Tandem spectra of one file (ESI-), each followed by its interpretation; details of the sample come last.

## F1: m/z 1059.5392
1059.5393[100] [precursor]; 221.0670[7] [C8H13O7-]; 161.0454[8] [C6H9O5-]; 131.0350[6] [C5H7O4-]; 119.0349[5] [C4H7O4-];
113.0245[19] [C5H5O3-]; 101.0244[14] [C4H5O3-]; 99.0088[15] [C4H3O3-]; 95.0138[7] [C5H3O2-]; 89.0245[12] [C3H5O3-];
87.0087[5] [C3H3O3-]; 85.0295[23] [C4H5O2-]; 83.0138[5] [C4H3O2-]; 75.0088[8] [C2H3O3-]
Result: Likely formula C52H84O22 ([M-H]-, ion C52H83O22-). CE 27.5.

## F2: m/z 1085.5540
1085.5524[100] [precursor]; 1053.5312[26]; 995.5229[29] [C51H79O19- (loss of C3H6O3)]; 939.4982[18] [C48H75O18-]; 911.5010[12] [C47H75O17-];
141.0194[17] [C6H5O4-]; 131.0352[13] [C5H7O4-]; 113.0245[32] [C5H5O3-]; 101.0244[13] [C4H5O3-]; 99.0087[43] [C4H3O3-];
89.0244[10] [C3H5O3-]; 87.0088[11] [C3H3O3-]; 85.0295[34] [C4H5O2-]; 75.0087[14] [C2H3O3-]
Result: Likely formula C54H86O22 ([M-H]-, ion C54H85O22-). CE 27.5.

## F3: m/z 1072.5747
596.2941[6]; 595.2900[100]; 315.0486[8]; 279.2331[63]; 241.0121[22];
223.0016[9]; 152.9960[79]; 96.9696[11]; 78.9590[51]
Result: No annotation. CE 27.5.

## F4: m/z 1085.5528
1085.5533[100] [precursor]; 995.5232[46] [C51H79O19- (loss of C3H6O3)]; 205.0721[4] [C8H13O6-]; 143.0351[8] [C6H7O4-]; 131.0350[10] [C5H7O4-];
115.0400[4] [C5H7O3-]; 113.0245[17] [C5H5O3-]; 101.0244[9] [C4H5O3-]; 99.0088[12] [C4H3O3-]; 95.0139[3] [C5H3O2-];
89.0244[8] [C3H5O3-]; 87.0087[8] [C3H3O3-]; 85.0295[20] [C4H5O2-]; 75.0087[9] [C2H3O3-]
Result: Likely formula C54H86O22 ([M-H]-, ion C54H85O22-). CE 27.5.

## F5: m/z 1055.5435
1055.5438[100] [precursor]; 205.0717[3] [C8H13O6-]; 143.0349[7] [C6H7O4-]; 131.0349[8] [C5H7O4-]; 115.0401[3] [C5H7O3-];
113.0244[13] [C5H5O3-]; 101.0243[4] [C4H5O3-]; 99.0087[11] [C4H3O3-]; 89.0244[4] [C3H5O3-]; 87.0451[2] [C4H7O2-];
87.0087[7] [C3H3O3-]; 85.0294[16] [C4H5O2-]; 75.0087[8] [C2H3O3-]; 73.0294[4] [C3H5O2-]
Result: Composition C53H83O21-; not identified further. CE 27.5.

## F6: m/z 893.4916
893.4910[100] [precursor]; 437.3433[8] [C30H45O2-]; 205.0721[5] [C8H13O6-]; 143.0351[9] [C6H7O4-]; 131.0350[13] [C5H7O4-];
113.0244[14] [C5H5O3-]; 101.0244[6] [C4H5O3-]; 99.0088[15] [C4H3O3-]; 89.0244[8] [C3H5O3-]; 87.0087[9] [C3H3O3-];
85.0295[22] [C4H5O2-]; 75.0087[13] [C2H3O3-]; 73.0295[8] [C3H5O2-]; 71.0138[28] [C3H3O2-]
Result: Likely formula C47H74O16 ([M-H]-, ion C47H73O16-). CE 27.5.
Candidates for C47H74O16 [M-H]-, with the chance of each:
- CC1OC(OC2C(OC3C(OC4CCC5(C)C(CCC6(C)C5CC=C5C7CC(C)(C)CC(=O)C7(C)CCC56C)C4(C)C)OC(C(=O)O)C(O)C3O)OCC(O)C2O)C(O)C(O)C1O: 0.17
- CC1OC(OC2C(O)C(C(=O)O)OC(OC3CCC4(C)C(CCC5(C)C4C=CC4=C6CC(C)(C)CC(O)C6(C)CCC45C)C3(C)C)C2OC2OCC(O)C(O)C2O)C(O)C(O)C1O: 0.11
- something else: 0.72

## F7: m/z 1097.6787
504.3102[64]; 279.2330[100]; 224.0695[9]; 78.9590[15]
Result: Unknown. CE 27.5.

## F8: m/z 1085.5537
1085.5540[100] [precursor]; 205.0718[2] [C8H13O6-]; 143.0350[5] [C6H7O4-]; 131.0349[4] [C5H7O4-]; 115.0401[3] [C5H7O3-];
113.0245[10] [C5H5O3-]; 101.0244[8] [C4H5O3-]; 99.0088[9] [C4H3O3-]; 95.0138[3] [C5H3O2-]; 89.0244[5] [C3H5O3-];
87.0087[5] [C3H3O3-]; 85.0295[13] [C4H5O2-]; 83.0139[2] [C4H3O2-]; 75.0087[6] [C2H3O3-]
Result: Likely formula C54H86O22 ([M-H]-, ion C54H85O22-). CE 27.5.

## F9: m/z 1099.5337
1099.5331[92] [precursor]; 1081.5269[18]; 1055.5411[21] [C53H83O21- (loss of CO2)]; 985.5024[100] [C49H77O20-]; 957.5068[24] [C48H77O19-];
221.0669[16] [C8H13O7-]; 161.0457[12] [C6H9O5-]; 141.0192[21] [C6H5O4-]; 113.0245[39] [C5H5O3-]; 101.0243[25] [C4H5O3-];
99.0087[63] [C4H3O3-]; 89.0244[18] [C3H5O3-]; 87.0087[11] [C3H3O3-]; 85.0294[43] [C4H5O2-]
Result: Composition C54H83O23-; not identified further. CE 27.5.

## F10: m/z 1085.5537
1085.5536[100] [precursor]; 995.5230[46] [C51H79O19- (loss of C3H6O3)]; 205.0718[5] [C8H13O6-]; 143.0350[9] [C6H7O4-]; 131.0349[12] [C5H7O4-];
115.0399[4] [C5H7O3-]; 113.0244[18] [C5H5O3-]; 101.0243[10] [C4H5O3-]; 99.0087[15] [C4H3O3-]; 95.0138[4] [C5H3O2-];
89.0244[8] [C3H5O3-]; 87.0087[9] [C3H3O3-]; 85.0295[21] [C4H5O2-]; 75.0087[9] [C2H3O3-]
Result: Likely formula C54H86O22 ([M-H]-, ion C54H85O22-). CE 27.5.

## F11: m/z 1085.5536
1085.5536[100] [precursor]; 205.0718[3] [C8H13O6-]; 143.0350[5] [C6H7O4-]; 131.0349[4] [C5H7O4-]; 115.0401[3] [C5H7O3-];
113.0244[9] [C5H5O3-]; 101.0244[7] [C4H5O3-]; 99.0087[8] [C4H3O3-]; 95.0138[3] [C5H3O2-]; 89.0244[5] [C3H5O3-];
87.0087[6] [C3H3O3-]; 85.0295[13] [C4H5O2-]; 83.0138[2] [C4H3O2-]; 75.0087[5] [C2H3O3-]
Result: Likely formula C54H86O22 ([M-H]-, ion C54H85O22-). CE 27.5.

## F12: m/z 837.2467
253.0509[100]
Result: Not annotated. CE 27.5.

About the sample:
Study organism: Glycine max
Acquired on: Q Exactive
Data set: Reference metabolome of Glycine max, several tissues, redundant spectra removed
